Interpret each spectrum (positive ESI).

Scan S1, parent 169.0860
#1 43.0179/64 C2H3O+ (loss of C7H10O2)
#2 81.0699/256 C6H9+ (loss of C3H4O3)
#3 95.0856/64 C7H11+ (loss of C2H2O3)
#4 109.0648/999 C7H9O+ (loss of C2H4O2)
#5 109.1014/50
#6 111.0441/158 C6H7O2+ (loss of C3H6O)
#7 123.0804/401 C8H11O+ (loss of CH2O2)
#8 123.1168/184
#9 127.0753/88 C7H11O2+ (loss of C2H2O)
#10 141.0910/50 C8H13O2+ (loss of CO)
#11 151.0755/78 C9H11O2+ (loss of H2O)
#12 169.0860/455 C9H13O3+ (precursor)
-> The ion is C9H13O3+. Confidence 1.00. It comes off at 372 s.

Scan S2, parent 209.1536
#1 67.0541/41 C5H7+ (loss of C8H14O2)
#2 69.0335/42 C4H5O+ (loss of C9H16O)
#3 69.0699/62 C5H9+ (loss of C8H12O2)
#4 71.0491/41 C4H7O+ (loss of C9H14O)
#5 93.0698/53 C7H9+ (loss of C6H12O2)
#6 95.0854/46 C7H11+ (loss of C6H10O2)
#7 97.0647/40 C6H9O+ (loss of C7H12O)
#8 107.0856/98 C8H11+ (loss of C5H10O2)
#9 109.0648/65 C7H9O+ (loss of C6H12O)
#10 109.1011/999 C8H13+ (loss of C5H8O2)
#11 113.0596/43 C6H9O2+ (loss of C7H12)
#12 121.1012/139 C9H13+ (loss of C4H8O2)
#13 123.0803/80 C8H11O+ (loss of C5H10O)
#14 125.0595/45 C7H9O2+ (loss of C6H12)
#15 127.1117/120 C8H15O+ (loss of C5H6O)
#16 135.0804/103 C9H11O+ (loss of C4H10O)
#17 135.1167/43 C10H15+ (loss of C3H6O2)
#18 145.1014/40 C11H13+ (loss of C2H8O2)
#19 149.0958/115 C10H13O+ (loss of C3H8O)
#20 149.1325/145 C11H17+ (loss of C2H4O2)
#21 151.0754/44 C9H11O2+ (loss of C4H10)
#22 151.1117/90 C10H15O+ (loss of C3H6O)
#23 163.1118/95 C11H15O+ (loss of C2H6O)
#24 167.1431/49 C11H19O+ (loss of C2H2O)
#25 173.1327/88 C13H17+ (loss of 2 H2O)
#26 191.0701/86
#27 191.1066/83
#28 191.1432/200 C13H19O+ (loss of H2O)
#29 202.0777/550
#30 203.0834/115
#31 209.1537/244 C13H21O2+ (precursor)
-> The ion is C13H21O2+. Confidence 1.00. It comes off at 374 s.

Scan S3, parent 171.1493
#1 43.0178/17 C2H3O+ (loss of C7H16N2)
#2 46.0651/167 C2H8N+ (loss of C7H11NO)
#3 55.0542/17 C4H7+ (loss of C5H12N2O)
#4 57.0699/21 C4H9+ (loss of C5H10N2O)
#5 72.0443/202 C3H6NO+ (loss of C6H13N)
#6 83.0855/75 C6H11+ (loss of C3H8N2O)
#7 88.9525/27
#8 89.0709/396 C3H9N2O+ (loss of C6H10)
#9 93.0699/28 C7H9+ (loss of C2H10N2O)
#10 97.0075/61
#11 97.0645/17 C6H9O+ (loss of C3H10N2)
#12 111.0440/37
#13 111.0805/80 C7H11O+ (loss of C2H8N2)
#14 112.9762/21
#15 120.0236/36
#16 125.0958/35 C8H13O+ (loss of CH6N2)
#17 130.0080/93
#18 143.0856/19
#19 148.0185/212
#20 153.0904/17
#21 156.0929/20
#22 171.1491/999 C9H19N2O+ (precursor)
-> Likely formula C9H18N2O ([M+H]+, ion C9H19N2O+). Confidence 0.97. It comes off at 377 s.
Ranked candidates for C9H18N2O [M+H]+: 3-Cyclohexyl-1,1-dimethylurea, CN(C)C(=O)NC1CCCCC1, p=44%; something else, p=56%

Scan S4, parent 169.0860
#1 43.0179/60 C2H3O+ (loss of C7H10O2)
#2 81.0699/191 C6H9+ (loss of C3H4O3)
#3 109.0648/999 C7H9O+ (loss of C2H4O2)
#4 109.1012/43
#5 111.0441/174 C6H7O2+ (loss of C3H6O)
#6 123.0805/426 C8H11O+ (loss of CH2O2)
#7 123.1172/41
#8 127.0753/118 C7H11O2+ (loss of C2H2O)
#9 141.0913/60 C8H13O2+ (loss of CO)
#10 151.0754/58 C9H11O2+ (loss of H2O)
#11 169.0860/458 C9H13O3+ (precursor)
-> The ion is C9H13O3+. Confidence 1.00. It comes off at 378 s.

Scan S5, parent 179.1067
#1 43.0179/27 C2H3O+ (loss of C9H12O)
#2 53.9838/25
#3 60.9718/26
#4 83.0492/33 C5H7O+ (loss of C6H8O)
#5 94.8860/23
#6 95.0490/36 C6H7O+ (loss of C5H8O)
#7 95.0853/25 C7H11+ (loss of C4H4O2)
#8 96.8963/23
#9 105.0698/36 C8H9+ (loss of C3H6O2)
#10 107.0855/44 C8H11+ (loss of C3H4O2)
#11 109.0646/32 C7H9O+ (loss of C4H6O)
#12 109.1012/43 C8H13+ (loss of C3H2O2)
#13 109.9691/27
#14 114.0895/24
#15 114.9716/32
#16 119.0857/47 C9H11+ (loss of C2H4O2)
#17 120.0071/23
#18 121.0648/29 C8H9O+ (loss of C3H6O)
#19 121.1014/64 C9H13+ (loss of C2H2O2)
#20 127.9799/59
#21 133.1012/187 C10H13+ (loss of CH2O2)
#22 137.0599/36 C8H9O2+ (loss of C3H6)
#23 137.0961/254 C9H13O+ (loss of C2H2O)
#24 151.1120/52 C10H15O+ (loss of CO)
#25 155.9747/197
#26 161.0600/29
#27 161.0959/153 C11H13O+ (loss of H2O)
#28 179.1067/999 C11H15O2+ (precursor)
-> The ion is C11H15O2+. Confidence 1.00. It comes off at 378 s.

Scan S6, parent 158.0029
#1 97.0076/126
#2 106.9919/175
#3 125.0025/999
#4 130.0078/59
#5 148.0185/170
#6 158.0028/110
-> Unassigned. It comes off at 379 s.

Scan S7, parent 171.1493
#1 46.0651/133 C2H8N+ (loss of C7H11NO)
#2 72.0444/151 C3H6NO+ (loss of C6H13N)
#3 81.0697/15 C6H9+ (loss of C3H10N2O)
#4 83.0855/68 C6H11+ (loss of C3H8N2O)
#5 88.9526/21
#6 89.0709/336 C3H9N2O+ (loss of C6H10)
#7 93.0699/15 C7H9+ (loss of C2H10N2O)
#8 97.0075/35
#9 107.0855/21 C8H11+ (loss of CH8N2O)
#10 111.0440/32
#11 111.0804/78 C7H11O+ (loss of C2H8N2)
#12 113.0597/14
#13 120.0236/22
#14 125.0960/46 C8H13O+ (loss of CH6N2)
#15 129.0695/17
#16 130.0081/92
#17 143.0852/25
#18 148.0185/194
#19 153.0546/15
#20 153.0911/26
#21 156.0933/15
#22 171.1491/999 C9H19N2O+ (precursor)
-> Likely formula C9H18N2O ([M+H]+, ion C9H19N2O+). Confidence 0.96. It comes off at 383 s.
Ranked candidates for C9H18N2O [M+H]+: 3-Cyclohexyl-1,1-dimethylurea, CN(C)C(=O)NC1CCCCC1, p=44%; something else, p=56%

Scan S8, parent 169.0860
#1 43.0179/76 C2H3O+ (loss of C7H10O2)
#2 81.0699/214 C6H9+ (loss of C3H4O3)
#3 95.0856/66 C7H11+ (loss of C2H2O3)
#4 109.0648/999 C7H9O+ (loss of C2H4O2)
#5 109.1012/50
#6 111.0442/156 C6H7O2+ (loss of C3H6O)
#7 123.0804/430 C8H11O+ (loss of CH2O2)
#8 123.1170/40
#9 127.0754/92 C7H11O2+ (loss of C2H2O)
#10 141.0914/71 C8H13O2+ (loss of CO)
#11 151.0756/67 C9H11O2+ (loss of H2O)
#12 169.0859/407 C9H13O3+ (precursor)
-> The ion is C9H13O3+. Confidence 1.00. It comes off at 384 s.

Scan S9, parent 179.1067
#1 43.0179/27 C2H3O+ (loss of C9H12O)
#2 54.9655/22
#3 81.0702/21 C6H9+ (loss of C5H6O2)
#4 93.0698/26 C7H9+ (loss of C4H6O2)
#5 95.0855/67 C7H11+ (loss of C4H4O2)
#6 105.0698/37 C8H9+ (loss of C3H6O2)
#7 107.0853/53 C8H11+ (loss of C3H4O2)
#8 109.9694/33
#9 114.9716/44
#10 119.0857/49 C9H11+ (loss of C2H4O2)
#11 121.0649/58 C8H9O+ (loss of C3H6O)
#12 121.1015/39 C9H13+ (loss of C2H2O2)
#13 123.0805/26 C8H11O+ (loss of C3H4O)
#14 123.1170/39 C9H15+ (loss of C2O2)
#15 127.9795/50
#16 133.0651/23 C9H9O+ (loss of C2H6O)
#17 133.1010/144 C10H13+ (loss of CH2O2)
#18 135.1171/28 C10H15+ (loss of CO2)
#19 137.0603/22 C8H9O2+ (loss of C3H6)
#20 137.0962/316 C9H13O+ (loss of C2H2O)
#21 137.9641/27
#22 139.8956/23
#23 151.0753/24 C9H11O2+ (loss of C2H4)
#24 151.1118/32 C10H15O+ (loss of CO)
#25 153.9048/22
#26 155.9747/209
#27 161.0961/166 C11H13O+ (loss of H2O)
#28 161.1325/30
#29 168.9621/24
#30 179.1067/999 C11H15O2+ (precursor)
-> The ion is C11H15O2+. Confidence 1.00. It comes off at 384 s.

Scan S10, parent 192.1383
#1 58.0651/13 C3H8N+ (loss of C9H10O)
#2 65.0232/11
#3 74.0600/35 C3H8NO+ (loss of C9H10)
#4 91.0543/49 C7H7+ (loss of C5H11NO)
#5 95.0855/12 C7H11+ (loss of C5H7NO)
#6 119.0854/59 C9H11+ (loss of C3H7NO)
#7 127.0321/15
#8 133.0645/14 C9H9O+ (loss of C3H9N)
#9 136.0758/77 C8H10NO+ (loss of C4H8)
#10 136.0815/15
#11 186.1058/16
#12 192.1382/999 C12H18NO+ (precursor)
-> The ion is C12H18NO+. Class: Benzene and substituted derivatives. Confidence 0.98. It comes off at 384 s.
Ranked candidates for C12H17NO [M+H]+: N-(1-phenylpropan-2-yl)propanamide, CCC(=O)NC(C)Cc1ccccc1, p=15%; CC(=O)CNC(C)Cc1ccccc1, p=4%; something else, p=81%

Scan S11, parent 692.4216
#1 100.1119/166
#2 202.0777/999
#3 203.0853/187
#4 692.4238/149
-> Unknown. It comes off at 388 s.

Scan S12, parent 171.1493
#1 46.0651/143 C2H8N+ (loss of C7H11NO)
#2 69.0698/28 C5H9+ (loss of C4H10N2O)
#3 72.0444/137 C3H6NO+ (loss of C6H13N)
#4 78.9971/14
#5 83.0855/73 C6H11+ (loss of C3H8N2O)
#6 89.0709/339 C3H9N2O+ (loss of C6H10)
#7 93.0696/23 C7H9+ (loss of C2H10N2O)
#8 97.0076/34
#9 97.1012/17 C7H13+ (loss of C2H6N2O)
#10 107.0854/26 C8H11+ (loss of CH8N2O)
#11 111.0441/35
#12 111.0805/61 C7H11O+ (loss of C2H8N2)
#13 111.1166/15 C8H15+ (loss of CH4N2O)
#14 113.0595/14
#15 120.0236/19
#16 125.0959/39 C8H13O+ (loss of CH6N2)
#17 130.0080/86
#18 143.0855/17
#19 148.0185/177
#20 153.0908/34
#21 171.1492/999 C9H19N2O+ (precursor)
-> Likely formula C9H18N2O ([M+H]+, ion C9H19N2O+). Confidence 0.96. It comes off at 389 s.
Ranked candidates for C9H18N2O [M+H]+: 3-Cyclohexyl-1,1-dimethylurea, CN(C)C(=O)NC1CCCCC1, p=44%; something else, p=56%

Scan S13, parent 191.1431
#1 95.0491/50 C6H7O+ (loss of C7H12)
#2 95.0855/48 C7H11+ (loss of C6H8O)
#3 107.0856/62 C8H11+ (loss of C5H8O)
#4 121.1013/53 C9H13+ (loss of C4H6O)
#5 131.0855/59 C10H11+ (loss of C3H8O)
#6 133.1012/72 C10H13+ (loss of C3H6O)
#7 135.0804/855 C9H11O+ (loss of C4H8)
#8 145.1012/41 C11H13+ (loss of C2H6O)
#9 147.1170/50 C11H15+ (loss of C2H4O)
#10 149.0963/81 C10H13O+ (loss of C3H6)
#11 149.1326/55 C11H17+ (loss of C2H2O)
#12 167.9772/47
#13 173.1325/180 C13H17+ (loss of H2O)
#14 191.1431/999 C13H19O+ (precursor)
-> The ion is C13H19O+. Confidence 1.00. It comes off at 390 s.

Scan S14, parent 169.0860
#1 43.0178/71 C2H3O+ (loss of C7H10O2)
#2 81.0699/250 C6H9+ (loss of C3H4O3)
#3 109.0648/999 C7H9O+ (loss of C2H4O2)
#4 109.1013/46
#5 111.0441/177 C6H7O2+ (loss of C3H6O)
#6 123.0804/362 C8H11O+ (loss of CH2O2)
#7 123.1169/48
#8 127.0755/88 C7H11O2+ (loss of C2H2O)
#9 141.0913/53 C8H13O2+ (loss of CO)
#10 151.0753/59 C9H11O2+ (loss of H2O)
#11 169.0859/442 C9H13O3+ (precursor)
-> The ion is C9H13O3+. Confidence 1.00. It comes off at 390 s.

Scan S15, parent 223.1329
#1 69.0699/16 C5H9+ (loss of C8H10O3)
#2 85.0283/155 C4H5O2+ (loss of C9H14O)
#3 95.0491/16 C6H7O+ (loss of C7H12O2)
#4 95.0854/26 C7H11+ (loss of C6H8O3)
#5 107.0855/35 C8H11+ (loss of C5H8O3)
#6 109.0648/31 C7H9O+ (loss of C6H10O2)
#7 109.1009/21 C8H13+ (loss of C5H6O3)
#8 111.0441/20 C6H7O2+ (loss of C7H12O)
#9 111.0803/51 C7H11O+ (loss of C6H8O2)
#10 119.0855/16 C9H11+ (loss of C4H8O3)
#11 121.0649/18 C8H9O+ (loss of C5H10O2)
#12 121.1012/43 C9H13+ (loss of C4H6O3)
#13 123.0802/49 C8H11O+ (loss of C5H8O2)
#14 125.0959/59 C8H13O+ (loss of C5H6O2)
#15 135.1169/15 C10H15+ (loss of C3H4O3)
#16 137.0962/39 C9H13O+ (loss of C4H6O2)
#17 139.0754/29 C8H11O2+ (loss of C5H8O)
#18 139.1117/326 C9H15O+ (loss of C4H4O2)
#19 145.1012/17 C11H13+ (loss of C2H6O3)
#20 147.0804/23 C10H11O+ (loss of C3H8O2)
#21 149.0232/15
#22 159.1169/41 C12H15+ (loss of CH2O2 + H2O)
#23 163.1116/101 C11H15O+ (loss of C2H4O2)
#24 165.0911/123 C10H13O2+ (loss of C3H6O)
#25 177.1274/66 C12H17O+ (loss of CH2O2)
#26 181.1223/41 C11H17O2+ (loss of C2H2O)
#27 187.1118/57 C13H15O+ (loss of 2 H2O)
#28 199.9964/25
#29 200.0166/47
#30 202.0777/296
#31 203.0849/57
#32 205.1222/147 C13H17O2+ (loss of H2O)
#33 223.1327/999 C13H19O3+ (precursor)
-> Likely formula C13H18O3 ([M+H]+, ion C13H19O3+). Confidence 0.92. It comes off at 391 s.

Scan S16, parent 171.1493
#1 43.0178/28 C2H3O+ (loss of C7H16N2)
#2 46.0651/158 C2H8N+ (loss of C7H11NO)
#3 55.0179/22 C3H3O+ (loss of C6H16N2)
#4 55.0542/185 C4H7+ (loss of C5H12N2O)
#5 60.0444/20 C2H6NO+ (loss of C7H13N)
#6 67.0541/35 C5H7+ (loss of C4H12N2O)
#7 69.0335/28 C4H5O+ (loss of C5H14N2)
#8 69.0698/46 C5H9+ (loss of C4H10N2O)
#9 72.0444/153 C3H6NO+ (loss of C6H13N)
#10 79.0541/32 C6H7+ (loss of C3H12N2O)
#11 81.0699/65 C6H9+ (loss of C3H10N2O)
#12 83.0488/19 C5H7O+ (loss of C4H12N2)
#13 83.0855/263 C6H11+ (loss of C3H8N2O)
#14 88.9525/23
#15 89.0709/347 C3H9N2O+ (loss of C6H10)
#16 93.0699/43 C7H9+ (loss of C2H10N2O)
#17 97.0074/55
#18 97.1011/372 C7H13+ (loss of C2H6N2O)
#19 107.0855/82 C8H11+ (loss of CH8N2O)
#20 111.0439/37
#21 111.0804/75 C7H11O+ (loss of C2H8N2)
#22 116.9717/25
#23 120.0235/28
#24 125.0592/16
#25 125.0961/229 C8H13O+ (loss of CH6N2)
#26 130.0079/99
#27 139.1119/16
#28 143.0853/21
#29 148.0185/169
#30 153.0549/29
#31 153.0909/34
#32 156.0936/19
#33 171.1491/999 C9H19N2O+ (precursor)
-> The ion is C9H19N2O+. Confidence 0.99. It comes off at 396 s.

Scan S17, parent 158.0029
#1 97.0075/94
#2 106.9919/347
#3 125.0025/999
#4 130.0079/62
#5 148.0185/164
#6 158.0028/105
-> Not annotated. It comes off at 397 s.

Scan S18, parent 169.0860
#1 43.0179/48 C2H3O+ (loss of C7H10O2)
#2 81.0699/277 C6H9+ (loss of C3H4O3)
#3 95.0855/48 C7H11+ (loss of C2H2O3)
#4 109.0648/999 C7H9O+ (loss of C2H4O2)
#5 109.1012/42
#6 111.0441/161 C6H7O2+ (loss of C3H6O)
#7 123.0805/405 C8H11O+ (loss of CH2O2)
#8 123.1171/59
#9 127.0753/147 C7H11O2+ (loss of C2H2O)
#10 141.0911/67 C8H13O2+ (loss of CO)
#11 151.0755/89 C9H11O2+ (loss of H2O)
#12 169.0860/477 C9H13O3+ (precursor)
-> The ion is C9H13O3+. Confidence 1.00. It comes off at 399 s.

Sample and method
Listed for the study as a whole: Synechococcus, environmental samples
Mass spectrometer: Orbitrap Exploris 480
Study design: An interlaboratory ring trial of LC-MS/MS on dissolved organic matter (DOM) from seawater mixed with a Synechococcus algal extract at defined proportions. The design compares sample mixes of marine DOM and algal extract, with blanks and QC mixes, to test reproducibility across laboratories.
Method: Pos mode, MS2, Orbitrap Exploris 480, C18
Material: algal extract only
Dataset: DOM Interlab Ring Trial LCMS - Lab 26
